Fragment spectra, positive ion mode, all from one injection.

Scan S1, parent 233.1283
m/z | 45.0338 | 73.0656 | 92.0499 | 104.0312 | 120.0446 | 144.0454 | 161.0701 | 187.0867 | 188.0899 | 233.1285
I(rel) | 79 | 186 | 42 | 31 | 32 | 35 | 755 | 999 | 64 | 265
assignment | C2H5O+ | C4H9O+ | C6H6N+ | - | - | - | C9H9N2O+ loss of C4H8O | C11H11N2O+ loss of C2H6O | - | C13H17N2O2+ (precursor)
What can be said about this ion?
Ion C13H17N2O2+, likely [M+H]+ of C13H16N2O2; structure open. Likely class: Diazanaphthalenes. (p = 0.99). RT = 5.6 min.
Candidates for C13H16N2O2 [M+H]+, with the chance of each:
- CCOCCn1c(C)nc2ccccc2c1=O (in silico), p=0.17
- none of these, p=0.83

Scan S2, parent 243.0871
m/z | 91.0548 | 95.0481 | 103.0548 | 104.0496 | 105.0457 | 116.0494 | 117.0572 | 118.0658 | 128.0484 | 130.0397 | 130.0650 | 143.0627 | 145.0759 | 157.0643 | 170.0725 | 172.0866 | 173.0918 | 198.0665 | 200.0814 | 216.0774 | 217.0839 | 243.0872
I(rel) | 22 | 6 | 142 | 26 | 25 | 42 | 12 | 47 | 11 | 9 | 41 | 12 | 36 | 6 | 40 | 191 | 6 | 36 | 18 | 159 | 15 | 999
assignment | C7H7+ | - | C8H7+ | C7H6N+ | - | C8H6N+ | - | C8H8N+ | - | - | C9H8N+ | - | C9H9N2+ loss of C3H2N2O2 | - | - | C10H10N3+ loss of C2HNO2 | - | C11H8N3O+ loss of CH3NO | C11H10N3O+ loss of HNCO | C11H10N3O2+ loss of HCN | - | C12H11N4O2+ (precursor)
Best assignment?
Level 2: lumichrome | C12H10N4O2 | [M+H]+ | Cc1cc2nc3[nH]c(=O)[nH]c(=O)c3nc2cc1C. Belongs to Organoheterocyclic compounds > Pteridines and derivatives. RT = 5.3 min

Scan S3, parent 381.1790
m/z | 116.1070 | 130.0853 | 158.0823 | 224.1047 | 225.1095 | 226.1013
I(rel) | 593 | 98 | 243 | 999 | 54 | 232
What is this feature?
Not annotated. RT = 5.3 min

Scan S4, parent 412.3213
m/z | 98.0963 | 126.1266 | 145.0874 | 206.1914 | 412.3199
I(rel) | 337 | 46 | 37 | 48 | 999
assignment | C6H12N+ | - | - | C14H24N+ | C27H42NO2+ (precursor)
Annotation?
Ion formula C27H42NO2+; adduct and structure open. (p = 1.00). RT = 5.7 min

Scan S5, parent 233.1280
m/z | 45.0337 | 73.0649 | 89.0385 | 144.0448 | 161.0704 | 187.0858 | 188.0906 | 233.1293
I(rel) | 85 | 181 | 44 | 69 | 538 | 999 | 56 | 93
assignment | C2H5O+ | C4H9O+ | C7H5+ | C9H6NO+ loss of C4H11NO | C9H9N2O+ loss of C4H8O | C11H11N2O+ loss of C2H6O | - | C13H17N2O2+ (precursor)
Best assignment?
Ion C13H17N2O2+, likely [M+H]+ of C13H16N2O2; structure open. Likely class: Diazanaphthalenes. (p = 0.99). RT = 5.6 min.
Candidates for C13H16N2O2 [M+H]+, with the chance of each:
- CCOCCn1c(C)nc2ccccc2c1=O (in silico), p=0.17
- none of these, p=0.83

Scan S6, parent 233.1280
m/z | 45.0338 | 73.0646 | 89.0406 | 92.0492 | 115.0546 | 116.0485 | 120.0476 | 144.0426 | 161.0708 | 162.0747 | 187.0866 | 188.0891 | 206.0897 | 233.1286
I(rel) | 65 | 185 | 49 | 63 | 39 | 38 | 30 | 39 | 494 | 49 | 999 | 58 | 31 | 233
assignment | C2H5O+ | C4H9O+ | - | C6H6N+ | - | - | - | - | C9H9N2O+ loss of C4H8O | - | C11H11N2O+ loss of C2H6O | - | - | C13H17N2O2+ (precursor)
Annotation?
Ion C13H17N2O2+, likely [M+H]+ of C13H16N2O2; structure open. Likely class: Diazanaphthalenes. (p = 0.99). RT = 5.6 min.
Candidates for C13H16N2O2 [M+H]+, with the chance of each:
- CCOCCn1c(C)nc2ccccc2c1=O (in silico), p=0.17
- none of these, p=0.83

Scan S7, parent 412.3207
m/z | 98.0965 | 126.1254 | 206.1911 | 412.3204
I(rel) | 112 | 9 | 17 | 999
assignment | C6H12N+ | - | C14H24N+ | C27H42NO2+ (precursor)
Which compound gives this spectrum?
Ion formula C27H42NO2+; adduct and structure open. (p = 1.00). RT = 5.6 min

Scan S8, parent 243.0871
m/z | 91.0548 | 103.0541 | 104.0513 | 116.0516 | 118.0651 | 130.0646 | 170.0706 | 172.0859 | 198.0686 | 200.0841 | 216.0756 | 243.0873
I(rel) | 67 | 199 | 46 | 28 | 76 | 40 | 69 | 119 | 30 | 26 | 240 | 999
assignment | C7H7+ | C8H7+ | - | - | C8H8N+ | C9H8N+ | C10H8N3+ loss of C2H3NO2 | C10H10N3+ loss of C2HNO2 | - | - | C11H10N3O2+ loss of HCN | C12H11N4O2+ (precursor)
Identity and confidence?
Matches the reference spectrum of lumichrome. Formula C12H10N4O2, ion [M+H]+, structure Cc1cc2nc3[nH]c(=O)[nH]c(=O)c3nc2cc1C. Regioisomers cannot be ruled out by MS2. (Organoheterocyclic compounds > Pteridines and derivatives). RT = 5.3 min

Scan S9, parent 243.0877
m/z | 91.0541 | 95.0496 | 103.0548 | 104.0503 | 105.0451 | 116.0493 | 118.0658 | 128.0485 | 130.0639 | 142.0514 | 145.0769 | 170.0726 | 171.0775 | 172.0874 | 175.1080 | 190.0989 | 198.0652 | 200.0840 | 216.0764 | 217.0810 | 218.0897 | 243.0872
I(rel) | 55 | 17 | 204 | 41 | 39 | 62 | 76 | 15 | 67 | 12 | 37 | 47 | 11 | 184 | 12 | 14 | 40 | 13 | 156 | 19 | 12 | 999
assignment | C7H7+ | C6H7O+ | C8H7+ | C7H6N+ | - | C8H6N+ | C8H8N+ | - | - | - | C9H9N2+ loss of C3H2N2O2 | - | - | C10H10N3+ loss of C2HNO2 | - | - | C11H8N3O+ loss of CH3NO | - | C11H10N3O2+ loss of HCN | - | - | C12H11N4O2+ (precursor)
Which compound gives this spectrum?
[M+H]+ of C12H10N4O2. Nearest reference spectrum lumichrome, Cc1cc2nc3[nH]c(=O)[nH]c(=O)c3nc2cc1C; the fit is partial, so an isomer is as likely. Belongs to Pteridines and derivatives. RT = 5.3 min

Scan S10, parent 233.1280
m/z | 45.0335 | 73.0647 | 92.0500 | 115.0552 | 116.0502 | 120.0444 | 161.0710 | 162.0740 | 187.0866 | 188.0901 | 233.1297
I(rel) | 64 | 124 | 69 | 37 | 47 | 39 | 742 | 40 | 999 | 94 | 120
assignment | C2H5O+ | C4H9O+ | C6H6N+ | - | C8H6N+ | - | C9H9N2O+ loss of C4H8O | - | C11H11N2O+ loss of C2H6O | - | C13H17N2O2+ (precursor)
Identity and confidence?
Ion C13H17N2O2+, likely [M+H]+ of C13H16N2O2; structure open. Likely class: Diazanaphthalenes. (p = 0.99). RT = 5.6 min.
Candidates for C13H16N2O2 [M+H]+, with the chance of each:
- CCOCCn1c(C)nc2ccccc2c1=O (in silico), p=0.17
- none of these, p=0.83

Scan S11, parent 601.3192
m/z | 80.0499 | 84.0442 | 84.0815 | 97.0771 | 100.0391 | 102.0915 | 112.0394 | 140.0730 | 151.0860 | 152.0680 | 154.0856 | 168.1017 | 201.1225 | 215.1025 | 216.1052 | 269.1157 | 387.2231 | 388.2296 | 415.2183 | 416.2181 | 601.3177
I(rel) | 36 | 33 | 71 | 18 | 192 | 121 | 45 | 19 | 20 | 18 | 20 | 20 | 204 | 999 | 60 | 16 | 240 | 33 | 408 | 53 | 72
assignment | - | - | C5H10N+ | - | C4H6NO2+ | C5H12NO+ | C5H6NO2+ | - | - | - | - | - | C9H17N2O3+ | C9H15N2O4+ | - | - | - | - | C18H31N4O7+ | - | C26H45N6O10+ (precursor)
Which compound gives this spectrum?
Ion C26H45N6O10+, likely [M+H]+ of C26H44N6O10; structure open. Likely class: Macrolactams. (p = 0.94). RT = 5.5 min

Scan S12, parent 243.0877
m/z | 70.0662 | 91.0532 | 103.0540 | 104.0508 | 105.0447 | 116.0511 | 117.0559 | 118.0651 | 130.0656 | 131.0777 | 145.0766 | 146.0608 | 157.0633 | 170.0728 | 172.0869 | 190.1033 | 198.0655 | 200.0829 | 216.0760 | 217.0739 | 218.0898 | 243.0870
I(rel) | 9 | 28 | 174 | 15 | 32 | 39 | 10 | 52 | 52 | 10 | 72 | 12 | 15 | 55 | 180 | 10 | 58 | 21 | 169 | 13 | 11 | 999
assignment | - | - | C8H7+ | - | - | - | - | C8H8N+ | C9H8N+ | - | C9H9N2+ loss of C3H2N2O2 | - | - | - | C10H10N3+ loss of C2HNO2 | - | C11H8N3O+ loss of CH3NO | C11H10N3O+ loss of HNCO | C11H10N3O2+ loss of HCN | - | - | C12H11N4O2+ (precursor)
Best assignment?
Level 2: lumichrome | C12H10N4O2 | [M+H]+ | c1(=O)[nH]c(=O)[nH]c2nc3cc(C)c(C)cc3nc12 No standard was run, so an isomer is possible. Compound class: Pteridines and derivatives. RT = 5.3 min

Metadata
Sample origin: Streptomyces sp. BRA-346
Instrument: ESI-qQTOF Impact II
Extract: ethyl acetate crude extract
Method: positive mode UPLC-MS/MS
Medium: A1
Data set: Streptomyces sp. BRA-346 CultureMediaVariation
MassIVE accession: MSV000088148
